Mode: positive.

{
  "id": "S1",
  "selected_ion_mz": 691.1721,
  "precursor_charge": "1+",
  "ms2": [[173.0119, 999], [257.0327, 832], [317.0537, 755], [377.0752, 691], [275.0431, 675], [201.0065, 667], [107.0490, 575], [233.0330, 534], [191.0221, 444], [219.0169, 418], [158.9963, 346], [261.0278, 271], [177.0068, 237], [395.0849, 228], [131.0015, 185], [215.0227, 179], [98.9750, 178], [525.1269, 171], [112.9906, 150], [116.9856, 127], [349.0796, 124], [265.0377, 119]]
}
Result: Unknown. Retention time: 2.1 min.

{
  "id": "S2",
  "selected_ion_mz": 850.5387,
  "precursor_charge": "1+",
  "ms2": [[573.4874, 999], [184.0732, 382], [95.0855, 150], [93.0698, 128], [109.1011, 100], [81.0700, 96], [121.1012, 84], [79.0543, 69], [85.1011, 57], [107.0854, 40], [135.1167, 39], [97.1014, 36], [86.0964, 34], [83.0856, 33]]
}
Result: Assigned ions: 573.4874 C37H65O4+, 184.0732 C5H15NO4P+, 95.0855 C7H11+. The ion is C43H81NO13P+. Likely class: Glycerophospholipids. (p = 0.99). Retention time: 5.6 min.

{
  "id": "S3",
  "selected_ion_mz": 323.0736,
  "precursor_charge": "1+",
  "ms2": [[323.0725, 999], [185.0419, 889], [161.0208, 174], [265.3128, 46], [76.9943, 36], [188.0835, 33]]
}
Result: Assigned ions: 185.0419 C6H10NaO5+, 161.0208 C7H6NaO3+. Ion C13H16NaO8+, likely [M+Na]+ of C13H16O8; structure open. (p = 0.99). Retention time: 0.9 min.
Possible structures for C13H16O8 [M+Na]+ (probability): 1-(4-Hydroxybenzoyl)glucose, O=C(OC1OC(CO)C(O)C(O)C1O)c1ccc(O)cc1, p=0.11; Benzoic acid + 1O, O-Hex, O=C(O)c1ccccc1OC1OC(CO)C(O)C(O)C1O, p=0.04; glucosyl salicylate, O=C(OC1OC(CO)C(O)C(O)C1O)c1ccccc1O, p=0.04; none of these, p=0.81

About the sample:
Organism or sample type: Cucumis melo and Bacillus subtilis
Acquired on: Q Exactive
Preparation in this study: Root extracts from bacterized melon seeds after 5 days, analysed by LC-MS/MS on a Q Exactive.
Material: seed root
Time: 5 days
Setting: root position: extremo
Dataset: Bacterized roots 3
Tags: bacterial interactions
